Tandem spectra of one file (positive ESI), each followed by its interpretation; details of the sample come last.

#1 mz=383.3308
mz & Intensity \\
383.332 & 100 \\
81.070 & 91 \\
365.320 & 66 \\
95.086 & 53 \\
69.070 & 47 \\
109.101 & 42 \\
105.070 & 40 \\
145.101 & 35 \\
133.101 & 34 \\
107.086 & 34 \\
Ion formula C27H43O+; adduct and structure open. Confidence 1.00. Elutes at 179 s.
Fragment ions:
- 383.332 = precursor
- 365.320 = C27H41+ loss of H2O
- 145.101 = C11H13+
- 133.101 = C10H13+
- 109.101 = C8H13+
- 107.086 = C8H11+
- 105.070 = C8H9+
- 95.086 = C7H11+
- 81.070 = C6H9+
- 69.070 = C5H9+

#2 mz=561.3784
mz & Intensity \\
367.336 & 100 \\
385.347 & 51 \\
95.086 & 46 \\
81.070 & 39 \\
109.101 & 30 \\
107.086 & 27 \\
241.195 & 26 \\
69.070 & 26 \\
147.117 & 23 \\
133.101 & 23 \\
Ion formula C33H53O7+; adduct and structure open. Confidence 0.90. Elutes at 181 s.
Fragment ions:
- 385.347 = C27H45O+ loss of C6H8O6
- 367.336 = C27H43+ loss of C6H10O7
- 241.195 = C18H25+
- 147.117 = C11H15+
- 133.101 = C10H13+
- 109.101 = C8H13+
- 107.086 = C8H11+
- 95.086 = C7H11+
- 81.070 = C6H9+
- 69.070 = C5H9+
Structure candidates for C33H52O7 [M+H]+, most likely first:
- 0.39 Vitamin D3 glucosiduronate, C=C1CCC(OC2OC(C(=O)O)C(O)C(O)C2O)CC1=CC=C1CCCC2(C)C1CCC2C(C)CCCC(C)C
- 0.61 not listed

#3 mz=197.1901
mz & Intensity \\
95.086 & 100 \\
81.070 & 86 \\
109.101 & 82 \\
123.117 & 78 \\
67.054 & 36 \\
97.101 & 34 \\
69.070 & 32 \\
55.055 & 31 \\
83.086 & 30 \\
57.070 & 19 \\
Likely formula C13H24O ([M+H]+, ion C13H25O+). Confidence 0.95. Elutes at 181 s.
Fragment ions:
- 123.117 = C9H15+ loss of C4H10O
- 109.101 = C8H13+ loss of C5H12O
- 97.101 = C7H13+ loss of C6H12O
- 95.086 = C7H11+ loss of C6H14O
- 83.086 = C6H11+ loss of C7H14O
- 81.070 = C6H9+ loss of C7H16O
- 69.070 = C5H9+ loss of C8H16O
- 67.054 = C5H7+ loss of C8H18O
- 57.070 = C4H9+ loss of C9H16O
- 55.055 = C4H7+ loss of C9H18O
Structure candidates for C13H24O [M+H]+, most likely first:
- 0.09 4-(2,6,6-Trimethyl-1-cyclohexenyl)-2-butanol, CC1=C(CCC(C)O)C(C)(C)CCC1
- 0.06 2,6-dimethyl-2-(4-methylpent-4-enyl)oxane, C=C(C)CCCC1(C)CCCC(C)O1
- 0.85 not listed

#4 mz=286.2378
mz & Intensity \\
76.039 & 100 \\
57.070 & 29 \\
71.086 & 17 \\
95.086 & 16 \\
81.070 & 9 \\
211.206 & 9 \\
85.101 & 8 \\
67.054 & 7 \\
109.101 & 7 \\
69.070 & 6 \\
[M+H]+ of Gly-C14:0 (C16H31NO3); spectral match. CCCCCCCCCCCCCC(=O)NCC(=O)O Branching and double-bond position are not determined by this spectrum. Elutes at 182 s.
Fragment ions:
- 109.101 = C8H13+ loss of C8H19NO3
- 95.086 = C7H11+ loss of C9H21NO3
- 85.101 = C6H13+
- 81.070 = C6H9+
- 76.039 = C2H6NO2+
- 71.086 = C5H11+
- 69.070 = C5H9+
- 67.054 = C5H7+
- 57.070 = C4H9+

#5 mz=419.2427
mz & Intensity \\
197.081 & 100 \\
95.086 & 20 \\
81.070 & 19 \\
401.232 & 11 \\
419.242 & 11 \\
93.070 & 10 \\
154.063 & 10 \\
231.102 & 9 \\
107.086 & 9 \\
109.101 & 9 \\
Ion formula C24H35O6+; adduct and structure open. Confidence 0.99. Elutes at 182 s.
Fragment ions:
- 419.242 = precursor
- 401.232 = C24H33O5+ loss of H2O
- 231.102 = C14H15O3+ loss of C10H20O3
- 197.081 = C10H13O4+
- 109.101 = C8H13+
- 107.086 = C8H11+
- 95.086 = C7H11+
- 93.070 = C7H9+
- 81.070 = C6H9+

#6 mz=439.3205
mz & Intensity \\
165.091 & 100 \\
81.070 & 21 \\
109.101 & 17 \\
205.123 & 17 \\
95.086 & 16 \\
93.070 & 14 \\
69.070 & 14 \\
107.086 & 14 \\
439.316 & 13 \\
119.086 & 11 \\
Ion formula C29H43O3+; adduct and structure open. Likely class: Prenol lipids. Confidence 1.00. Elutes at 182 s.
Fragment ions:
- 439.316 = precursor
- 205.123 = C13H17O2+
- 165.091 = C10H13O2+
- 119.086 = C9H11+
- 109.101 = C8H13+
- 107.086 = C8H11+
- 95.086 = C7H11+
- 93.070 = C7H9+
- 81.070 = C6H9+
- 69.070 = C5H9+

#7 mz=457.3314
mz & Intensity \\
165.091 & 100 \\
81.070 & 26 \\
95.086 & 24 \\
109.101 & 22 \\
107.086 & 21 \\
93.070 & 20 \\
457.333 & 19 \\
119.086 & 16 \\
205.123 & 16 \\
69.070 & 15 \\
Ion formula C29H45O4+; adduct and structure open. Likely class: Prenol lipids. Confidence 1.00. Elutes at 183 s.
Fragment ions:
- 457.333 = precursor
- 205.123 = C13H17O2+
- 165.091 = C10H13O2+
- 119.086 = C9H11+
- 109.101 = C8H13+
- 107.086 = C8H11+
- 95.086 = C7H11+
- 93.070 = C7H9+
- 81.070 = C6H9+
- 69.070 = C5H9+

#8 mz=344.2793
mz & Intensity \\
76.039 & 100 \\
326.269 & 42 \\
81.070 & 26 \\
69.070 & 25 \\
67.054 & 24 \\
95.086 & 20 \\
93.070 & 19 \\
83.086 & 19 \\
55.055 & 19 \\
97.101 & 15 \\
Ion formula C19H38NO4+; adduct and structure open. Likely class: Carboxylic acids and derivatives. Confidence 1.00. Elutes at 183 s.
Fragment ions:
- 326.269 = C19H36NO3+ loss of H2O
- 97.101 = C7H13+
- 95.086 = C7H11+
- 93.070 = C7H9+
- 83.086 = C6H11+
- 81.070 = C6H9+
- 76.039 = C2H6NO2+
- 69.070 = C5H9+
- 67.054 = C5H7+
- 55.055 = C4H7+

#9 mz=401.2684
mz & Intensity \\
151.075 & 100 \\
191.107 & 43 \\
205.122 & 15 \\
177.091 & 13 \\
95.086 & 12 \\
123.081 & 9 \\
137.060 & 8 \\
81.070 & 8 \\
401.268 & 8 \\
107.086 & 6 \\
Ion formula C25H37O4+; adduct and structure open. Confidence 1.00. Elutes at 183 s.
Fragment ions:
- 401.268 = precursor
- 205.122 = C13H17O2+ loss of C12H20O2
- 191.107 = C12H15O2+
- 177.091 = C11H13O2+
- 151.075 = C9H11O2+
- 137.060 = C8H9O2+
- 123.081 = C8H11O+
- 107.086 = C8H11+
- 95.086 = C7H11+
- 81.070 = C6H9+

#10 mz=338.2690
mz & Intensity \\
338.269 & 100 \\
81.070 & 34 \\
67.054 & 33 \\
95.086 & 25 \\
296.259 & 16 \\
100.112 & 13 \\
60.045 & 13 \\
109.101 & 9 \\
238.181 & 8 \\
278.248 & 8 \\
Ion formula C20H36NO3+; adduct and structure open. Confidence 1.00. Elutes at 184 s.
Fragment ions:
- 338.269 = precursor
- 296.259 = C18H34NO2+ loss of C2H2O
- 278.248 = C18H32NO+ loss of C2H4O2
- 238.181 = C14H24NO2+ loss of C6H12O
- 109.101 = C8H13+
- 100.112 = C6H14N+
- 95.086 = C7H11+
- 81.070 = C6H9+
- 67.054 = C5H7+
- 60.045 = C2H6NO+

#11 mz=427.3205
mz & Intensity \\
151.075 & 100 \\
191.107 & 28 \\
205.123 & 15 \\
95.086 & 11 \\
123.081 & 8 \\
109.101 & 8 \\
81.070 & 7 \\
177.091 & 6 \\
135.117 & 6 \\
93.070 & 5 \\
Level 3: related to the [M+H]+ ion of a known compound, CC(C)=CCCC(C)=CCCC(C)=CCC=C(C)CCc1cc(O)cc(O)c1O, with +C2H4 (+28.0313 Da). (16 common, 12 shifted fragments) Ion C28H43O3+, neutral C28H42O3. The link is tentative. Elutes at 185 s.
Fragment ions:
- 205.123 = C13H17O2+
- 191.107 = C12H15O2+
- 177.091 = C11H13O2+
- 151.075 = C9H11O2+
- 135.117 = C10H15+
- 109.101 = C8H13+
- 95.086 = C7H11+
- 93.070 = C7H9+
- 81.070 = C6H9+

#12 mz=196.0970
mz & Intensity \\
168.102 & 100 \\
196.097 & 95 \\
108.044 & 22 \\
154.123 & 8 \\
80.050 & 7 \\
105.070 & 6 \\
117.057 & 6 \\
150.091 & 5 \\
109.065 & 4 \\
Likely formula C10H13NO3 ([M+H]+, ion C10H14NO3+). Likely class: Pyridines and derivatives. Confidence 0.91. Elutes at 187 s.
Fragment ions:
- 196.097 = precursor
- 168.102 = C9H14NO2+ loss of CO
- 150.091 = C9H12NO+ loss of CH2O2
- 109.065 = C7H9O+ loss of C3H5NO2
- 108.044 = C6H6NO+ loss of C4H8O2
- 105.070 = C8H9+ loss of C2H5NO3
- 80.050 = C5H6N+ loss of C5H8O3

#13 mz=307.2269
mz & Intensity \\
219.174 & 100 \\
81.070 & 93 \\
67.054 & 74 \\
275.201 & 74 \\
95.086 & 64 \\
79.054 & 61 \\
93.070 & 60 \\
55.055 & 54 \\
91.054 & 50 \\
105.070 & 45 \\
Ion formula C19H31O3+; adduct and structure open. Confidence 1.00. Elutes at 187 s.
Fragment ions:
- 275.201 = C18H27O2+ loss of CH4O
- 219.174 = C15H23O+ loss of C4H8O2
- 105.070 = C8H9+
- 95.086 = C7H11+
- 93.070 = C7H9+
- 91.054 = C7H7+
- 81.070 = C6H9+
- 79.054 = C6H7+
- 67.054 = C5H7+
- 55.055 = C4H7+
Structure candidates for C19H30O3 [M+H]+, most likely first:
- 0.10 CCC=CCC1C(=O)C=CC1CCCCCCCC(=O)OC
- 0.90 not listed

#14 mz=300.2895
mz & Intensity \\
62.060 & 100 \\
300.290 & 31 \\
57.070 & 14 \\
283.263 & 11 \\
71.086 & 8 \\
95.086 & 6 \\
[M+H]+ of Palmitoylethanolamide (C18H37NO2); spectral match. CCCCCCCCCCCCCCCC(=O)NCCO Lipid shorthand: NAE 16:0. The spectrum does not place double bonds or branches. Elutes at 188 s.
Fragment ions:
- 300.290 = precursor
- 283.263 = C18H35O2+ loss of NH3
- 95.086 = C7H11+
- 71.086 = C5H11+
- 62.060 = C2H8NO+
- 57.070 = C4H9+

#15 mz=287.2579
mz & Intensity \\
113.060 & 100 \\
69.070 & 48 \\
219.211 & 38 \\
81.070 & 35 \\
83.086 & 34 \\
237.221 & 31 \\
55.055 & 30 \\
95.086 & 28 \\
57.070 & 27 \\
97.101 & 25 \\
Likely formula C17H34O3 ([M+H]+, ion C17H35O3+). Likely class: Fatty Acyls. Confidence 0.98. Elutes at 189 s.
Fragment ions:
- 237.221 = C16H29O+ loss of CH6O2
- 219.211 = C16H27+ loss of CH8O3
- 113.060 = C6H9O2+ loss of C11H26O
- 97.101 = C7H13+ loss of C10H22O3
- 95.086 = C7H11+ loss of C10H24O3
- 83.086 = C6H11+
- 81.070 = C6H9+
- 69.070 = C5H9+
- 57.070 = C4H9+
- 55.055 = C4H7+
Structure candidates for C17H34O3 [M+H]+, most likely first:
- 0.06 methyl 9-hydroxyhexadecanoate, CCCCCCCC(O)CCCCCCCC(=O)OC
- 0.05 Methyl 16-hydroxyhexadecanoate, COC(=O)CCCCCCCCCCCCCCCO
- 0.89 not listed

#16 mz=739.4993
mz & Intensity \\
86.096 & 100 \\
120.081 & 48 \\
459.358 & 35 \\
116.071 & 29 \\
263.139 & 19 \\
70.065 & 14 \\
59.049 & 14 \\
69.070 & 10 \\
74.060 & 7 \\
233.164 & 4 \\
Likely formula C42H66N4O7 ([M+H]+, ion C42H67N4O7+). Likely class: Carboxylic acids and derivatives. Confidence 0.91. Elutes at 192 s.
Fragment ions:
- 459.358 = C28H47N2O3+
- 263.139 = C14H19N2O3+
- 233.164 = C14H21N2O+
- 120.081 = C8H10N+
- 116.071 = C5H10NO2+
- 86.096 = C5H12N+
- 74.060 = C3H8NO+
- 70.065 = C4H8N+
- 69.070 = C5H9+
- 59.049 = C3H7O+
Structure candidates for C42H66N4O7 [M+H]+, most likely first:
- 0.18 CCCCCC=CCC=CCCCCCCCC(=O)NC(C(=O)NC(C(=O)NC(Cc1ccccc1)C(=O)N1CCCC1C(=O)O)C(C)CC)C(C)O (in silico)
- 0.82 not listed

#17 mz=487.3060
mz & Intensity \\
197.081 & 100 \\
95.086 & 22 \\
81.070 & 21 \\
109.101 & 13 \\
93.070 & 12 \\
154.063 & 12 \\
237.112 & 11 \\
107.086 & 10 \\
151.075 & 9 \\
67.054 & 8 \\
Ion formula C29H43O6+; adduct and structure open. Likely class: Prenol lipids. Confidence 1.00. Elutes at 193 s.
Fragment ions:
- 237.112 = C13H17O4+
- 197.081 = C10H13O4+
- 154.063 = C8H10O3+•
- 151.075 = C9H11O2+
- 109.101 = C8H13+
- 107.086 = C8H11+
- 95.086 = C7H11+
- 93.070 = C7H9+
- 81.070 = C6H9+
- 67.054 = C5H7+

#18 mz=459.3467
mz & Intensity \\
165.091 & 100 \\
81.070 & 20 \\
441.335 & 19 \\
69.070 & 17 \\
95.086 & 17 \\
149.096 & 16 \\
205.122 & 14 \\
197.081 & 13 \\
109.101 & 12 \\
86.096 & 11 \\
Level 4: C29H47O4+. Elutes at 195 s.
Fragment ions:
- 441.335 = C29H45O3+ loss of H2O
- 205.122 = C13H17O2+
- 197.081 = C10H13O4+
- 165.091 = C10H13O2+
- 149.096 = C10H13O+
- 109.101 = C8H13+
- 95.086 = C7H11+
- 81.070 = C6H9+
- 69.070 = C5H9+

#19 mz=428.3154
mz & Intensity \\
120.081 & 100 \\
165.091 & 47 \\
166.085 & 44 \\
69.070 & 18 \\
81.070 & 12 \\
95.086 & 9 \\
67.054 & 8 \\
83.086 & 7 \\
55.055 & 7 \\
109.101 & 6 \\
[M+H]+ of FA 18:2 amide of phenylalanine, C27H41NO3; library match, given at the level the spectrum supports. The chain is known only by its carbons and double bonds. (N-acyl amide). Elutes at 197 s.
Fragment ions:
- 165.091 = C10H13O2+
- 120.081 = C8H10N+
- 109.101 = C8H13+
- 95.086 = C7H11+
- 83.086 = C6H11+
- 81.070 = C6H9+
- 69.070 = C5H9+
- 67.054 = C5H7+
- 55.055 = C4H7+

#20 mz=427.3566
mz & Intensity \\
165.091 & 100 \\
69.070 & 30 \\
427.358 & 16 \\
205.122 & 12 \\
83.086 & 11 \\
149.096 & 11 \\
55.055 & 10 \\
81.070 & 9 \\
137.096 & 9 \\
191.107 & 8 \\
Ion formula C29H47O2+; adduct and structure open. Confidence 0.99. Elutes at 198 s.
Fragment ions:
- 427.358 = precursor
- 205.122 = C13H17O2+
- 191.107 = C12H15O2+
- 165.091 = C10H13O2+
- 149.096 = C10H13O+
- 137.096 = C9H13O+
- 83.086 = C6H11+
- 81.070 = C6H9+
- 69.070 = C5H9+
- 55.055 = C4H7+

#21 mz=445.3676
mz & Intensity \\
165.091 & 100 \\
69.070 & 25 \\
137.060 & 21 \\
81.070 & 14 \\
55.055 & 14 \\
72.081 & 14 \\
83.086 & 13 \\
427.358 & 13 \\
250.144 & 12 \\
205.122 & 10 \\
Ion formula C29H49O3+; adduct and structure open. Confidence 0.99. Elutes at 199 s.
Fragment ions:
- 427.358 = C29H47O2+ loss of H2O
- 205.122 = C13H17O2+
- 165.091 = C10H13O2+
- 137.060 = C8H9O2+
- 83.086 = C6H11+
- 81.070 = C6H9+
- 69.070 = C5H9+
- 55.055 = C4H7+

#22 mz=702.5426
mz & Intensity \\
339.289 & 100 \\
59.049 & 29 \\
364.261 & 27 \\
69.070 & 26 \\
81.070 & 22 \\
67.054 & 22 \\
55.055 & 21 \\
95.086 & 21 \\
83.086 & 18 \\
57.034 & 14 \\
Lipid PE O-34:2 (C39H76NO7P, [M+H]+); chains and positions are not fixed. Confidence 0.92. Elutes at 199 s.
Fragment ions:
- 364.261 = C18H39NO4P+
- 339.289 = C21H39O3+
- 95.086 = C7H11+
- 83.086 = C6H11+
- 81.070 = C6H9+
- 69.070 = C5H9+
- 67.054 = C5H7+
- 59.049 = C3H7O+
- 57.034 = C3H5O+
- 55.055 = C4H7+

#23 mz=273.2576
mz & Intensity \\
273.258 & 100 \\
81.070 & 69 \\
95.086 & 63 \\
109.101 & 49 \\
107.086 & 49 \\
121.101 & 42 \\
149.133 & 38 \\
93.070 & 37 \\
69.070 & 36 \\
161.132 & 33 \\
Level 4: C20H33+. Elutes at 200 s.
Fragment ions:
- 273.258 = precursor
- 161.132 = C12H17+ loss of C8H16
- 149.133 = C11H17+ loss of C9H16
- 121.101 = C9H13+ loss of C11H20
- 109.101 = C8H13+ loss of C12H20
- 107.086 = C8H11+ loss of C12H22
- 95.086 = C7H11+ loss of C13H22
- 93.070 = C7H9+ loss of C13H24
- 81.070 = C6H9+ loss of C14H24
- 69.070 = C5H9+

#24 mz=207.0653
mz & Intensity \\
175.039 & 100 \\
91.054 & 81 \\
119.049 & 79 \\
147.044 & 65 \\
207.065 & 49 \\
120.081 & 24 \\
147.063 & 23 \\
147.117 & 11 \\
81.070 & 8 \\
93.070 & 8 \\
The ion is best explained as C11H11O4+. Elutes at 201 s.
Fragment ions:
- 207.065 = precursor
- 175.039 = C10H7O3+ loss of CH4O
- 147.044 = C9H7O2+ loss of C2H4O2
- 119.049 = C8H7O+ loss of C3H4O3
- 93.070 = C7H9+ loss of C4H2O4
- 91.054 = C7H7+ loss of C4H4O4

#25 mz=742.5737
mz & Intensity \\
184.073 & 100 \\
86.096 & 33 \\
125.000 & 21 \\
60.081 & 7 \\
Ion formula C40H82NNaO7P+; adduct and structure open. Likely class: Glycerophospholipids. Another ion of the same compound would help confirm this. Confidence 0.97. Elutes at 202 s.
Fragment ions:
- 86.096 = C5H12N+
- 60.081 = C3H10N+

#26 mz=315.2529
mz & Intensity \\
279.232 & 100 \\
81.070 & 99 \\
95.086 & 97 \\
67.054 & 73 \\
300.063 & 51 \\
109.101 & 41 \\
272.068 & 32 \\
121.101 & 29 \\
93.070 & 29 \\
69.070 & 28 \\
Likely formula C18H34O4 ([M+H]+, ion C18H35O4+). Likely class: Fatty Acyls. Confidence 0.95. Elutes at 214 s.
Fragment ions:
- 279.232 = C18H31O2+ loss of 2 H2O
- 121.101 = C9H13+ loss of C9H22O4
- 109.101 = C8H13+
- 95.086 = C7H11+
- 93.070 = C7H9+
- 81.070 = C6H9+
- 69.070 = C5H9+
- 67.054 = C5H7+

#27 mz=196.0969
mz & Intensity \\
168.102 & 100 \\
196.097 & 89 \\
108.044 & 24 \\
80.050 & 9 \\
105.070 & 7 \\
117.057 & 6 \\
Likely formula C10H13NO3 ([M+H]+, ion C10H14NO3+). Confidence 0.81. Elutes at 246 s.
Fragment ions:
- 196.097 = precursor
- 168.102 = C9H14NO2+ loss of CO
- 108.044 = C6H6NO+ loss of C4H8O2
- 105.070 = C8H9+ loss of C2H5NO3
- 80.050 = C5H6N+ loss of C5H8O3

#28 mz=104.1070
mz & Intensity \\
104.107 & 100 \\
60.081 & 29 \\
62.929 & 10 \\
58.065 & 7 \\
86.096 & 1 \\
Best structure, with high confidence: Choline, C[N+](C)(C)CCO (C5H14NO, [M]+). Likely class: Organonitrogen compounds. Confidence 0.92. Elutes at 284 s.
Fragment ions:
- 104.107 = precursor
- 86.096 = C5H12N+ loss of H2O
- 60.081 = C3H10N+ protonated trimethylamine
- 58.065 = C3H8N+ dimethyliminium
Structure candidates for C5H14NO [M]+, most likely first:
- 0.92 Choline, C[N+](C)(C)CCO
- 0.08 not listed

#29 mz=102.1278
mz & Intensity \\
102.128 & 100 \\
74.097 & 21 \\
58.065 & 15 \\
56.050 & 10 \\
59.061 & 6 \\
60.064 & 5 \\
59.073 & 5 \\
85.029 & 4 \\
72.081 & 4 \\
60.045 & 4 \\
Ion formula C6H16N+; adduct and structure open. Likely class: Organonitrogen compounds. Possibly formed in the source. Confidence 1.00. Elutes at 333 s.
Fragment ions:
- 102.128 = precursor
- 74.097 = C4H12N+ loss of C2H4
- 72.081 = C4H10N+ loss of C2H6
- 58.065 = C3H8N+ loss of C3H8

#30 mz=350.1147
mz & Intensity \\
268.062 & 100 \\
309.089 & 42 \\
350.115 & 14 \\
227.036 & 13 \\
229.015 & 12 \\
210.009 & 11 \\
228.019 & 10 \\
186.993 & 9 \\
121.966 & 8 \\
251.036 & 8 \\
Not annotated. Elutes at 333 s.

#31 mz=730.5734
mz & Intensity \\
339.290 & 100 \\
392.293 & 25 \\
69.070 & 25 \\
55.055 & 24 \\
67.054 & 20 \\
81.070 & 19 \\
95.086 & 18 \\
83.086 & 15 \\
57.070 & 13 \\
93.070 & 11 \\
Ion formula C41H81NO7P+; adduct and structure open. Confidence 1.00. Elutes at 334 s.
Fragment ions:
- 392.293 = C20H43NO4P+
- 339.290 = C21H39O3+
- 95.086 = C7H11+
- 93.070 = C7H9+
- 83.086 = C6H11+
- 81.070 = C6H9+
- 69.070 = C5H9+
- 67.054 = C5H7+
- 57.070 = C4H9+
- 55.055 = C4H7+

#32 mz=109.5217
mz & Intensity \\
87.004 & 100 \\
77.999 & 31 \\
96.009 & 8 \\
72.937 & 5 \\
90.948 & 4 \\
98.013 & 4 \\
Unknown. Elutes at 349 s.

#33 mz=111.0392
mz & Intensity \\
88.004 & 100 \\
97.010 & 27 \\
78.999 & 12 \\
Not annotated. Elutes at 349 s.

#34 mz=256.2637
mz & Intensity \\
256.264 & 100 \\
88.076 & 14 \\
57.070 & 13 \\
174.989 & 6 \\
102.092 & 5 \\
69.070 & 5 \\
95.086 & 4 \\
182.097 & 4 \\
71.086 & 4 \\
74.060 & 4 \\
Ion formula C16H34NO+; adduct and structure open. Confidence 0.99. Elutes at 353 s.
Fragment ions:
- 256.264 = precursor
- 102.092 = C5H12NO+ loss of C11H22
- 95.086 = C7H11+ loss of C9H23NO
- 88.076 = C4H10NO+ loss of C12H24
- 74.060 = C3H8NO+ loss of C13H26
- 71.086 = C5H11+ loss of C11H23NO
- 69.070 = C5H9+ loss of C11H25NO
- 57.070 = C4H9+ loss of C12H25NO
Structure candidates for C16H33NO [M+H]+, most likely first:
- 0.28 Palmitamide, CCCCCCCCCCCCCCCC(N)=O
- 0.72 not listed

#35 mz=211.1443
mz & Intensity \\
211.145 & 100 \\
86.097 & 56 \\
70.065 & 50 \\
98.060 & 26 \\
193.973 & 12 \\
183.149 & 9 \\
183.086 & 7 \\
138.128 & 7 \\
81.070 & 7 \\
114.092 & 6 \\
C11H18N2O2, [M+H]+: Cyclo(proline-leucine) or an isomer (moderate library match). CC(C)CC1NC(=O)C2CCCN2C1=O. Belongs to Organic acids and derivatives > Carboxylic acids and derivatives. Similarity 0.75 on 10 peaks. Elutes at 354 s.
Fragment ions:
- 211.145 = precursor
- 183.149 = C10H19N2O+ loss of CO
- 138.128 = C9H16N+ loss of C2H3NO2
- 114.092 = C6H12NO+ loss of C5H7NO
- 98.060 = C5H8NO+ loss of C6H11NO
- 86.097 = C5H12N+ loss of C6H7NO2
- 70.065 = C4H8N+ loss of C7H11NO2

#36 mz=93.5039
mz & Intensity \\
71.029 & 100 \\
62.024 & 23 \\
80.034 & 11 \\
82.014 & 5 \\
Not annotated. Elutes at 358 s.

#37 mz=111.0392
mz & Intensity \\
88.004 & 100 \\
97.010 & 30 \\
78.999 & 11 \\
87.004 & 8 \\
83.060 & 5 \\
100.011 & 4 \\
No annotation. Elutes at 361 s.

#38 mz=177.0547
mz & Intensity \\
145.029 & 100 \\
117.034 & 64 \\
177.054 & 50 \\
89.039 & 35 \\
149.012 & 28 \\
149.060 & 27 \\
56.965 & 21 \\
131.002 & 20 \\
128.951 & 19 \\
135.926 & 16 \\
Likely formula C10H8O3 ([M+H]+, ion C10H9O3+). Confidence 0.90. Elutes at 370 s.
Fragment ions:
- 177.054 = precursor
- 149.060 = C9H9O2+ loss of CO
- 145.029 = C9H5O2+ loss of CH4O
- 117.034 = C8H5O+ loss of C2H4O2
- 89.039 = C7H5+ loss of C3H4O3

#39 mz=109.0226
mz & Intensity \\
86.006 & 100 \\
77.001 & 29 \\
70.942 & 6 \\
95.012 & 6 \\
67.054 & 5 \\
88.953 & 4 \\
Unassigned. Elutes at 379 s.

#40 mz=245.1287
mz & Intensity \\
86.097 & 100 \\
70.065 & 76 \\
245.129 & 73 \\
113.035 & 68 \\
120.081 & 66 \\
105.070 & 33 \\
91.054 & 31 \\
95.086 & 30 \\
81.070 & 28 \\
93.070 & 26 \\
Likely formula C14H16N2O2 ([M+H]+, ion C14H17N2O2+). Likely class: Carboxylic acids and derivatives. Confidence 0.94. Elutes at 427 s.
Fragment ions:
- 245.129 = precursor
- 120.081 = C8H10N+ loss of C6H7NO2
- 113.035 = C4H5N2O2+ loss of C10H12
- 105.070 = C8H9+ loss of C6H8N2O2
- 95.086 = C7H11+ loss of C7H6N2O2
- 93.070 = C7H9+ loss of C7H8N2O2
- 91.054 = C7H7+ loss of C7H10N2O2
- 86.097 = C5H12N+ loss of C9H5NO2
- 81.070 = C6H9+ loss of C8H8N2O2
- 70.065 = C4H8N+ loss of C10H9NO2
Structure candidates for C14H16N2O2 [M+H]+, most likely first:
- 0.21 cyclo(L-Phe-D-Pro), O=C1NC(Cc2ccccc2)C(=O)N2CCCC12
- 0.04 6-benzyl-1-prop-2-enylpiperazine-2,5-dione, C=CCN1C(=O)CNC(=O)C1Cc1ccccc1
- 0.03 O=C1NC(=O)C(Cc2ccccc2)N2CCCC12
- 0.72 not listed

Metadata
Source: Mus musculus
MS platform: Q Exactive
Material: colon contents
Time: 12 days post infection
Treatment: Trypanosoma cruzi infection
Method: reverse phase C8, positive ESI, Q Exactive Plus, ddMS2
Title: Mice GIMap Large-Intestine Positive
